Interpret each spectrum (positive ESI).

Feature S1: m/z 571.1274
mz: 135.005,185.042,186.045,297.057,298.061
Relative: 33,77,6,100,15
ann: C5H4NaO3+,C6H10NaO5+,-,C11H14NaO8+,-
Result: Ion formula C22H28NaO16+; adduct and structure open. Estimated probability 0.98. Observed at 0.5 min.

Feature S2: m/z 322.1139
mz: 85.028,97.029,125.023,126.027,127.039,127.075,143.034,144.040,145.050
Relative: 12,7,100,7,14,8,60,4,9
ann: C4H5O2+,C5H5O2+,C6H5O3+,-,C6H7O3+,C7H11O2+,C6H7O4+,-,C6H9O4+
Result: C12H20NO9+; most likely C12H16O9 as [M+NH4]+. No structure assigned. Class: Organooxygen compounds. Estimated probability 0.99. Observed at 0.5 min.
Candidates for C12H16O9 [M+NH4]+, with the chance of each: O=C(O)c1ccc(COC2OC(CO)C(O)C(O)C2O)o1 (in silico) 0.20 | not listed 0.80

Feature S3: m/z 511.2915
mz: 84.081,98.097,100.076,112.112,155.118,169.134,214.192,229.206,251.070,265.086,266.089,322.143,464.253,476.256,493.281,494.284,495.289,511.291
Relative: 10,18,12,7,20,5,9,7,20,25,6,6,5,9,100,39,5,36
ann: C5H10N+,C6H12N+,C5H10NO+,C7H14N+,C8H15N2O+,C9H17N2O+,C11H24N3O+,-,C16H11O3+,C17H13O3+,-,C20H20NO3+,C27H34N3O4+,C28H34N3O4+,C28H37N4O4+,-,-,precursor
Result: C28H39N4O5+; most likely C28H38N4O5 as [M+H]+. No structure assigned. Estimated probability 0.94. Observed at 0.6 min.

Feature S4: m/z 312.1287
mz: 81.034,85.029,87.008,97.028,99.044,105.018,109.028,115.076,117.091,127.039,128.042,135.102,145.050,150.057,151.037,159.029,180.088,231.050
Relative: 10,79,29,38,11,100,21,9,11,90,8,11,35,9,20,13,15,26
ann: C5H5O+,C4H5O2+,C3H3O3+,C5H5O2+,C5H7O2+,C3H5O4+,C6H5O2+,C6H11O2+,C6H13O2+,C6H7O3+,-,C6H15O3+,C6H9O4+,-,-,C6H7O5+,C6H14NO5+,C9H11O7+
Result: C11H22NO9+; most likely C11H18O9 as [M+NH4]+. No structure assigned. Estimated probability 0.98. Observed at 0.6 min.
Candidates for C11H18O9 [M+NH4]+, with the chance of each: CCOC1OC(COC(=O)CC(=O)O)C(O)C(O)C1O (in silico) 0.19 | not listed 0.81

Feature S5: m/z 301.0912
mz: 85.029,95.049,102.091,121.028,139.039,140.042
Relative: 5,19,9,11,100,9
ann: C4H5O2+,C6H7O+,-,C7H5O2+,C7H7O3+,-
Result: C13H17O8+; most likely C13H16O8 as [M+H]+. No structure assigned. Class: Organooxygen compounds. Estimated probability 0.99. Observed at 0.7 min.
Candidates for C13H16O8 [M+H]+, with the chance of each: Benzoic acid + 1O, O-Hex, O=C(O)c1ccc(OC2OC(CO)C(O)C(O)C2O)cc1 0.10 | 1-(4-Hydroxybenzoyl)glucose, O=C(OC1OC(CO)C(O)C(O)C1O)c1ccc(O)cc1 0.09 | not listed 0.81

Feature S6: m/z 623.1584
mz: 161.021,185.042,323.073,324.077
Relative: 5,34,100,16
ann: C7H6NaO3+,C6H10NaO5+,C13H16NaO8+,-
Result: Ion formula C26H32NaO16+; adduct and structure open. Class: Organooxygen compounds. Estimated probability 0.99. Observed at 0.7 min.

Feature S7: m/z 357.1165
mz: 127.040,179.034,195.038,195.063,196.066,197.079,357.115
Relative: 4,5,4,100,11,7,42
ann: -,C9H7O4+,-,C8H12NaO4+,-,C8H14NaO4+,precursor
Result: C14H22NaO9+; most likely C14H22O9 as [M+Na]+. No structure assigned. Estimated probability 0.94. Observed at 0.8 min.

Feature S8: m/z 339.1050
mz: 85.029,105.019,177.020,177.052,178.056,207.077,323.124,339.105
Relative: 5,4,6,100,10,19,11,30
ann: C4H5O2+,C3H5O4+,-,C8H10NaO3+,-,-,-,precursor
Result: C14H20NaO8+; most likely C14H20O8 as [M+Na]+. No structure assigned. Estimated probability 0.98. Observed at 0.9 min.
Candidates for C14H20O8 [M+Na]+, with the chance of each: CC(C)=C1OC(C)=C(OC2OC(CO)C(O)C(O)C2O)C1=O 0.10 | not listed 0.90

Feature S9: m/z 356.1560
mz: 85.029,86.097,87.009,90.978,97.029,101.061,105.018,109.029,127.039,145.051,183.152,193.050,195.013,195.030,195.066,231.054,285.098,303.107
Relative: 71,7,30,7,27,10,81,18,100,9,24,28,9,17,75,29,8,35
ann: C4H5O2+,-,C3H3O3+,-,C5H5O2+,-,C3H5O4+,C6H5O2+,C6H7O3+,-,-,C10H9O4+,C5H7O8+,C9H7O5+,C10H11O4+,-,C13H17O7+,C13H19O8+
Result: C13H26NO10+; most likely C13H22O10 as [M+NH4]+. No structure assigned. Estimated probability 0.96. Observed at 1.0 min.

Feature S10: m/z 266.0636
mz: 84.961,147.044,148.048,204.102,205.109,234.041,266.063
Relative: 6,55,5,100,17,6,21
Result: Unassigned. Observed at 1.0 min.

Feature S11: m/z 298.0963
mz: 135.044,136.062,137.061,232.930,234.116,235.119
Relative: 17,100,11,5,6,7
ann: C8H7O2+,C5H6N5+,-,-,-,C11H15N4O2+
Result: C11H16N5O3S+; most likely C11H15N5O3S as [M+H]+. No structure assigned. Estimated probability 0.95. Observed at 1.1 min.
Candidates for C11H15N5O3S [M+H]+, with the chance of each: 5'-methylthioadenosine, CSCC1OC(n2cnc3c(N)ncnc32)C(O)C1O 0.26 | CSC1C(O)C(CO)OC1n1cnc2c(N)ncnc21 0.05 | not listed 0.69

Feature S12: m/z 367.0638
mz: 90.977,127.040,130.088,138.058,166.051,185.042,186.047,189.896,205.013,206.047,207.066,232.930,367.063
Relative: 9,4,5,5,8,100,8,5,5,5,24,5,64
ann: -,-,-,-,-,C6H10NaO5+,-,-,-,-,C11H11O4+,-,precursor
Result: C14H16NaO10+; most likely C14H16O10 as [M+Na]+. No structure assigned. Estimated probability 0.96. Observed at 1.4 min.
Candidates for C14H16O10 [M+Na]+, with the chance of each: O=C(O)c1cc(OC2OC(CO)C(O)C(O)C2O)cc(C(=O)O)c1 0.24 | not listed 0.76

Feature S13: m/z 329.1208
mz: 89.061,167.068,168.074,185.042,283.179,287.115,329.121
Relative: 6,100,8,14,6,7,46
ann: C4H9O2+,C7H12NaO3+,-,C6H10NaO5+,-,-,precursor
Result: C13H22NaO8+; most likely C13H22O8 as [M+Na]+. No structure assigned. Estimated probability 0.97. Observed at 1.5 min.

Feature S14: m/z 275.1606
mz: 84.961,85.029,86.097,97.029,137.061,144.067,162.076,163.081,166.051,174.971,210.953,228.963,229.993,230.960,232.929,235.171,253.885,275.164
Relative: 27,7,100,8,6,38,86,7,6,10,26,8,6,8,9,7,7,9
ann: -,C4H5O2+,C5H12N+,C5H5O2+,-,C9H8N2+•,C6H12NO4+,-,-,-,-,-,-,-,-,-,-,-
Result: C12H23N2O5+; most likely C12H22N2O5 as [M+H]+. No structure assigned. Class: Carboxylic acids and derivatives. Estimated probability 0.97. Observed at 1.5 min.
Candidates for C12H22N2O5 [M+H]+, with the chance of each: COC(=O)C(CCC(=O)O)NC(=O)C(N)CC(C)C (in silico) 0.09 | CCC(C)C(N)C(=O)NC(CCC(=O)O)C(=O)OC (in silico) 0.03 | not listed 0.88

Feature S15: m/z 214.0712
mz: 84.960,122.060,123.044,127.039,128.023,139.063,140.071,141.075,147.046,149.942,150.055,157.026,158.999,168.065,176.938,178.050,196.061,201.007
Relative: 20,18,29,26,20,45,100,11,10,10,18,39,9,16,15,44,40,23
ann: -,C7H8NO+,C7H7O2+,C6H7O3+,-,C7H9NO2+•,C7H10NO2+,-,-,-,C8H8NO2+,-,-,C8H10NO3+,-,C9H8NO3+,C9H10NO4+,-
Result: C9H12NO5+; most likely C9H11NO5 as [M+H]+. No structure assigned. Estimated probability 0.91. Observed at 1.5 min.

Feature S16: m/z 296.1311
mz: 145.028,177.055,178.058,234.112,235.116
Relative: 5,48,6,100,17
ann: C9H5O2+,C10H9O3+,-,C13H16NO3+,-
Result: C15H22NO3S+; most likely C15H22NO3S as [M]+. No structure assigned. Estimated probability 0.97. Observed at 1.6 min.
Candidates for C15H22NO3S [M]+, with the chance of each: COc1cc(C=CC(=O)NCCC[S+](C)C)ccc1O (in silico) 0.23 | not listed 0.77

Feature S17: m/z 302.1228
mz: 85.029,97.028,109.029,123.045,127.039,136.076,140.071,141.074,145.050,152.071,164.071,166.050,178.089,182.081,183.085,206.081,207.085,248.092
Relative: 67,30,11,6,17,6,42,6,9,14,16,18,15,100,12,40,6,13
ann: C4H5O2+,C5H5O2+,C6H5O2+,-,C6H7O3+,C8H10NO+,C7H10NO2+,-,C6H9O4+,C8H10NO2+,C9H10NO2+,C8H8NO3+,-,C9H12NO3+,-,C11H12NO3+,-,C13H14NO4+
Result: C13H20NO7+; most likely C13H19NO7 as [M+H]+. No structure assigned. Estimated probability 0.96. Observed at 1.7 min.
Candidates for C13H19NO7 [M+H]+, with the chance of each: CCC1=C(C)C(=O)N(C2OC(CO)C(O)C(O)C2O)C1=O 0.35 | not listed 0.65

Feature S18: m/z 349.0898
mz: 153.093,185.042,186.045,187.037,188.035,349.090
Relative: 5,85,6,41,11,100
ann: -,C6H10NaO5+,-,C9H8NaO3+,-,precursor
Result: C15H18NaO8+; most likely C15H18O8 as [M+Na]+. No structure assigned. Estimated probability 0.98. Observed at 1.7 min.
Candidates for C15H18O8 [M+Na]+, with the chance of each: O=C(C=Cc1ccccc1O)OC1OC(CO)C(O)C(O)C1O 0.08 | O=C(O)C=Cc1ccccc1OC1OC(CO)C(O)C(O)C1O 0.05 | O=C(O)C=Cc1ccc(OC2OC(CO)C(O)C(O)C2O)cc1 0.05 | Coumaroyl Hexoside, O=C(C=Cc1ccc(O)cc1)OC1OC(CO)C(O)C(O)C1O 0.05 | not listed 0.77

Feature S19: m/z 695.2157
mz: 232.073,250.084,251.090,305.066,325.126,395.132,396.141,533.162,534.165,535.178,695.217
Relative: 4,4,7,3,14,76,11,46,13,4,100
ann: -,-,-,C15H13O7+,C14H22NaO7+,-,-,C24H30NaO12+,-,-,precursor
Result: C30H40NaO17+; most likely C30H40O17 as [M+Na]+. No structure assigned. Estimated probability 0.97. Observed at 1.7 min.

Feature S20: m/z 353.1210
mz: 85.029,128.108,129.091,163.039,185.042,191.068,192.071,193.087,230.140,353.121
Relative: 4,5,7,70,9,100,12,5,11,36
ann: C4H5O2+,-,C7H13O2+,C9H7O3+,C6H10NaO5+,C9H12NaO3+,-,C11H13O3+,-,precursor
Result: C15H22NaO8+; most likely C15H22O8 as [M+Na]+. No structure assigned. Class: Organooxygen compounds. Estimated probability 0.97. Observed at 1.7 min.

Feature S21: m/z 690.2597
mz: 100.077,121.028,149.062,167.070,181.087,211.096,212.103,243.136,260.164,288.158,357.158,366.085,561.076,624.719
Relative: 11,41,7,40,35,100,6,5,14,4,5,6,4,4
ann: -,C7H5O2+,-,C9H11O3+,C10H13O3+,C11H15O4+,-,-,C16H22NO2+,C17H22NO3+,-,-,-,-
Result: C30H44NO17+; most likely C30H40O17 as [M+NH4]+. No structure assigned. This ion alone may not settle the call. Estimated probability 0.92. Observed at 1.7 min.

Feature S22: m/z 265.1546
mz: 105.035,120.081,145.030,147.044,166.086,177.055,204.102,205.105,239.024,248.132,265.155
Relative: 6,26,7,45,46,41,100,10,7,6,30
ann: C7H5O+,C8H10N+,-,C9H7O2+,C9H12NO2+,C10H9O3+,C12H14NO2+,-,-,-,precursor
Result: C14H21N2O3+; most likely C14H20N2O3 as [M+H]+. No structure assigned. Class: Carboxylic acids and derivatives. Estimated probability 0.86. Observed at 1.7 min.

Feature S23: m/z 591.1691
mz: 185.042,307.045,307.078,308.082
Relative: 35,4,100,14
ann: C6H10NaO5+,C14H11O8+,C13H16NaO7+,-
Result: Ion formula C26H32NaO14+; adduct and structure open. Estimated probability 0.96. Observed at 1.8 min.

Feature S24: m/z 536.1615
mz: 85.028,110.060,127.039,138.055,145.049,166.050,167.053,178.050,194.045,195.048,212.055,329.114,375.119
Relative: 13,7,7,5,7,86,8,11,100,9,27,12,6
ann: C4H5O2+,C6H8NO+,-,C7H8NO2+,-,C8H8NO3+,-,C9H8NO3+,C9H8NO4+,-,C9H10NO5+,-,-
Result: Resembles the [M+H]+ spectrum of DIMBOA + O-Hex (COc1ccc2c(c1)OC(OC1OC(CO)C(O)C(O)C1O)C(=O)N2O, m/z 374.1082); the precursor differs by +C6H10O5. 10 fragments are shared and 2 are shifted. Likely C21H29NO15, observed as [M+H]+. Treat the relationship as a lead only. Observed at 1.8 min.

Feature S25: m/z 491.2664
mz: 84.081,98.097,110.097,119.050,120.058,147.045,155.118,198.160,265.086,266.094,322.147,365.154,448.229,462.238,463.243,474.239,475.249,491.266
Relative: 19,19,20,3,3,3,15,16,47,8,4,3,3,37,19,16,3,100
ann: C5H10N+,C6H12N+,C7H12N+,C8H7O+,-,-,C8H15N2O+,C10H20N3O+,C17H13O3+,C15H12N3O2+,-,C26H21O2+,-,C27H32N3O4+,-,C28H32N3O4+,-,precursor
Result: C28H35N4O4+; most likely C28H34N4O4 as [M+H]+. No structure assigned. Estimated probability 0.93. Observed at 1.9 min.

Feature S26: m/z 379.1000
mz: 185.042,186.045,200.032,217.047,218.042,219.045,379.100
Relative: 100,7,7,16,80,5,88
ann: C6H10NaO5+,-,-,C10H10NaO4+,C8H10O7+•,-,precursor
Result: C16H20NaO9+; most likely C16H20O9 as [M+Na]+. No structure assigned. Estimated probability 0.97. Observed at 1.9 min.
Candidates for C16H20O9 [M+Na]+, with the chance of each: Feruloyl Hexoside, COc1cc(C=CC(=O)OC2OC(CO)C(O)C(O)C2O)ccc1O 0.12 | COc1ccc(C=CC(=O)OC2OC(CO)C(O)C(O)C2O)cc1O 0.03 | not listed 0.85

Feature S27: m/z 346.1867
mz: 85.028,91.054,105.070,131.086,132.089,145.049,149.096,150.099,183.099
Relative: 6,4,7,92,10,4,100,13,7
ann: C4H5O2+,C7H7+,C8H9+,C10H11+,-,C6H9O4+,C10H13O+,-,-
Result: C16H28NO7+; most likely C16H24O7 as [M+NH4]+. No structure assigned. Estimated probability 0.98. Observed at 1.9 min.

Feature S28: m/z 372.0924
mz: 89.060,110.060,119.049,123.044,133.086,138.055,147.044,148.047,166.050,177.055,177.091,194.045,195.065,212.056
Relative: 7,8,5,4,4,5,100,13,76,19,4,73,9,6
ann: C4H9O2+,C6H8NO+,C8H7O+,C7H7O2+,C6H13O3+,C7H8NO2+,C9H7O2+,-,C8H8NO3+,C10H9O3+,C11H13O2+,C9H8NO4+,C10H11O4+,C9H10NO5+
Result: C15H18NO10+; most likely C15H17NO10 as [M+H]+. No structure assigned. Estimated probability 0.96. Observed at 1.9 min.
Candidates for C15H17NO10 [M+H]+, with the chance of each: COc1ccc2c(c1)OC(OC1OC(CO)C(O)C(O)C1=O)C(=O)N2O (in silico) 0.11 | not listed 0.89

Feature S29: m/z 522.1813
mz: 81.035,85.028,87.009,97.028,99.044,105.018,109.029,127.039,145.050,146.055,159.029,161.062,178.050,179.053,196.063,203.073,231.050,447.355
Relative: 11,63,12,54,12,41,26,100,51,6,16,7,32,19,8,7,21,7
ann: C5H5O+,C4H5O2+,C3H3O3+,C5H5O2+,C5H7O2+,C3H5O4+,C6H5O2+,C6H7O3+,C6H9O4+,-,C6H7O5+,-,C9H8NO3+,-,-,-,C9H11O7+,-
Result: Ion formula C21H32NO14+; adduct and structure open. Estimated probability 0.97. Observed at 1.9 min.

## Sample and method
Organism: Zea mays
Acquired on: Q-Exactive
Preparation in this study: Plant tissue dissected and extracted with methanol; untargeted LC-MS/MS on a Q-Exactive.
Material: corn plant tissue
Treatment: untreated control
Extract: methanol
Title: Corn-Bacillus Interaction V
Repository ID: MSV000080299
